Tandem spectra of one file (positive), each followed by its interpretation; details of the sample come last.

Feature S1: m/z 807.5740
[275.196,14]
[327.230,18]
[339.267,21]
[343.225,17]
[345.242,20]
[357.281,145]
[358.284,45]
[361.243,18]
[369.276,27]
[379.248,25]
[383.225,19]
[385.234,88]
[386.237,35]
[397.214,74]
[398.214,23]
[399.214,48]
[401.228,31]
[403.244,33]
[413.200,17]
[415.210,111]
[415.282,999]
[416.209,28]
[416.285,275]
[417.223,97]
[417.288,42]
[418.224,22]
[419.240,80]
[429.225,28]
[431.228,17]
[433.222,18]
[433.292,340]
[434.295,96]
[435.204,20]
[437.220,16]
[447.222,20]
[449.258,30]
The ion is C48H80NaO8+. Likely class: Steroids and steroid derivatives. Estimated probability 0.97. Observed at 110 s.
Annotated peaks: 385.234: C22H34NaO4+ | 399.214: C22H32NaO5+ | 415.210: C24H31O6+ | 415.282: C26H39O4+ | 417.223: C22H34NaO6+ | 419.240: C22H36NaO6+ | 433.292: C24H42NaO5+

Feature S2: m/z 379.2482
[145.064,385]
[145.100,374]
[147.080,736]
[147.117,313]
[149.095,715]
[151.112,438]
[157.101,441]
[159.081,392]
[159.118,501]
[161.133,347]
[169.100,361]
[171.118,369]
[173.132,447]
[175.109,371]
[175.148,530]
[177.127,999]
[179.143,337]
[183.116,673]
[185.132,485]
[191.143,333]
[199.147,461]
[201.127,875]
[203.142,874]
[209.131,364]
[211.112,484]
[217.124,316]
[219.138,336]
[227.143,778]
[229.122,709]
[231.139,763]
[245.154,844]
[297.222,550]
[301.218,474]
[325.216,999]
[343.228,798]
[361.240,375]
The ion is C22H35O5+. Estimated probability 0.99. Observed at 80 s.
Annotated peaks: 145.064: C10H9O+ | 147.080: C10H11O+ | 149.095: C10H13O+ | 151.112: C10H15O+ | 157.101: C12H13+ | 159.081: C11H11O+ | 161.133: C12H17+ | 169.100: C13H13+ | 173.132: C13H17+ | 175.148: C13H19+ | 177.127: C12H17O+ | 179.143: C12H19O+ | 183.116: C14H15+ | 185.132: C14H17+ | 191.143: C13H19O+ | 199.147: C15H19+ | 201.127: C14H17O+ | 203.142: C14H19O+ | 219.138: C14H19O2+ | 245.154: C16H21O2+ | 297.222: C21H29O+ (CH6O4 lost) | 325.216: C22H29O2+ (3 H2O lost)

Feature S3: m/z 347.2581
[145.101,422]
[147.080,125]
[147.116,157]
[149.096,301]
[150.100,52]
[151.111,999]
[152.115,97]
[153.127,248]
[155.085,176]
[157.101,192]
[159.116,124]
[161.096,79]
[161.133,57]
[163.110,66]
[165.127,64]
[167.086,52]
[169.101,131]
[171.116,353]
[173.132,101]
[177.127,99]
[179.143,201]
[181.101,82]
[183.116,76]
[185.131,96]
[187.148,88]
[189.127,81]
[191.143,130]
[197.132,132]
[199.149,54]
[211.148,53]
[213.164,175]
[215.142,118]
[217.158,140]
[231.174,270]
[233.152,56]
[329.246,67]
The ion is C22H35O3+. Estimated probability 1.00. Observed at 208 s.
Annotated peaks: 147.080: C10H11O+ | 149.096: C10H13O+ | 151.111: C10H15O+ | 153.127: C10H17O+ | 155.085: C12H11+ | 157.101: C12H13+ | 159.116: C12H15+ | 161.096: C11H13O+ | 165.127: C11H17O+ | 167.086: C13H11+ | 169.101: C13H13+ | 171.116: C13H15+ | 173.132: C13H17+ | 177.127: C12H17O+ | 179.143: C12H19O+ | 181.101: C14H13+ | 183.116: C14H15+ | 185.131: C14H17+ | 187.148: C14H19+ | 189.127: C13H17O+ | 191.143: C13H19O+ | 199.149: C15H19+ | 213.164: C16H21+ | 215.142: C15H19O+ | 217.158: C15H21O+ | 231.174: C16H23O+

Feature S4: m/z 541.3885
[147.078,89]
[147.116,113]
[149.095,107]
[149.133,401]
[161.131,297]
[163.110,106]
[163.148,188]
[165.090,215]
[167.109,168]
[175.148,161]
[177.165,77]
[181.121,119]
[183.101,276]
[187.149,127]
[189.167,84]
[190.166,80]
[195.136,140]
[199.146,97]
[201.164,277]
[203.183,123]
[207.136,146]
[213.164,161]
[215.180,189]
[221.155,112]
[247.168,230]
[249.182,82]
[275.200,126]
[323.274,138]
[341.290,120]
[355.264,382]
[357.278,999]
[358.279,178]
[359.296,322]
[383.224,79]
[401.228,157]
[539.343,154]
The ion is C34H53O5+. Estimated probability 0.91. Observed at 246 s.
Annotated peaks: 149.095: C10H13O+ | 149.133: C11H17+ | 161.131: C12H17+ | 163.148: C12H19+ | 165.090: C10H13O2+ | 175.148: C13H19+ | 181.121: C11H17O2+ | 183.101: C10H15O3+ | 201.164: C15H21+ | 213.164: C16H21+ | 275.200: C18H27O2+ | 323.274: C24H35+ | 357.278: C24H37O2+

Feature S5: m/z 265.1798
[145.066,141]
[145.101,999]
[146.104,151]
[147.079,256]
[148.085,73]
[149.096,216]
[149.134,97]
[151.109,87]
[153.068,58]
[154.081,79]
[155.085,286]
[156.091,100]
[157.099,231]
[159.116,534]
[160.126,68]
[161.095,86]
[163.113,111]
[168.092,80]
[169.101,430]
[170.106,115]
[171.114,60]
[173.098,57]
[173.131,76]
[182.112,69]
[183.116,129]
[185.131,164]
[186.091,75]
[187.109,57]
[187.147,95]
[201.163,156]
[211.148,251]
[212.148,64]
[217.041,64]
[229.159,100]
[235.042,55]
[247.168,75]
The ion is C16H25O3+. Estimated probability 1.00. Observed at 101 s.
Annotated peaks: 147.079: C10H11O+ | 149.096: C10H13O+ | 159.116: C12H15+ | 169.101: C13H13+ (C3H12O3 lost) | 183.116: C14H15+ (C2H10O3 lost) | 187.147: C14H19+ (C2H6O3 lost) | 201.163: C15H21+ (CH2O2 + H2O lost) | 211.148: C16H19+ (3 H2O lost) | 229.159: C16H21O+ (2 H2O lost) | 247.168: C16H23O2+ (H2O lost)

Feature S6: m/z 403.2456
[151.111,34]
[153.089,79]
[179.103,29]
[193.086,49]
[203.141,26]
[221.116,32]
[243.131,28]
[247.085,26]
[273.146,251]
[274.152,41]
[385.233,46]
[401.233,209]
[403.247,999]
C22H36NaO5+; most likely C22H36O5 as [M+Na]+. No structure assigned. Estimated probability 0.90. Observed at 106 s.
Annotated peaks: 151.111: C10H15O+ | 153.089: C7H14NaO2+ | 179.103: C9H16NaO2+ | 193.086: C11H13O3+ | 203.141: C12H20NaO+ | 273.146: C15H22NaO3+ | 274.152: C15H23NaO3+• | 385.233: C22H34NaO4+ (H2O lost) | 403.247: precursor

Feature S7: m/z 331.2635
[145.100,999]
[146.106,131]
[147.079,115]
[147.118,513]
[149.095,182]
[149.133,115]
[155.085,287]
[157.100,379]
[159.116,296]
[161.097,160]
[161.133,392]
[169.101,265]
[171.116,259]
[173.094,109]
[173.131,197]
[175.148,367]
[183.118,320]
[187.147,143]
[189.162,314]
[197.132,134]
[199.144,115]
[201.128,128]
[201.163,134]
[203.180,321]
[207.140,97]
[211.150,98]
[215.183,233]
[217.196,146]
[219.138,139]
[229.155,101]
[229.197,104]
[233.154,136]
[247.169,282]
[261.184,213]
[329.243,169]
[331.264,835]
The ion is C22H35O2+. Estimated probability 0.99. Observed at 231 s.
Annotated peaks: 149.095: C10H13O+ | 149.133: C11H17+ | 155.085: C12H11+ | 159.116: C12H15+ | 161.133: C12H17+ | 169.101: C13H13+ | 171.116: C13H15+ | 173.131: C13H17+ | 175.148: C13H19+ | 187.147: C14H19+ | 201.163: C15H21+ | 203.180: C15H23+ | 219.138: C14H19O2+ | 233.154: C15H21O2+ (C7H14 lost) | 247.169: C16H23O2+ (C6H12 lost) | 261.184: C17H25O2+ (C5H10 lost) | 331.264: precursor

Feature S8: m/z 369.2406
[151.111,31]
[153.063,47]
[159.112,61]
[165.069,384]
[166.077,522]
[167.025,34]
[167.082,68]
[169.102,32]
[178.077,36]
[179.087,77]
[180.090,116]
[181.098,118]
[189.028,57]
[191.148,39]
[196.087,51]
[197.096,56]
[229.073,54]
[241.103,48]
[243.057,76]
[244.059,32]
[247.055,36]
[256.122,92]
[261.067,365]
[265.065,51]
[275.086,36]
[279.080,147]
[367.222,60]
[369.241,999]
The ion is C22H34NaO3+. This ion alone may not settle the call. Estimated probability 0.97. Observed at 214 s.
Annotated peaks: 151.111: C10H15O+ | 165.069: C13H9+ | 166.077: C13H10+• | 197.096: C14H13O+ | 369.241: precursor

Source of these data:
Mass spectrometer: maXis
This injection: method: LC-MS/MS, maXis Q-ToF, positive mode; material: synthetic acyl ester mixture with fatty acid C22:4; run type: standard
Data set: Synthetic mixtures of acyl esters
Accession: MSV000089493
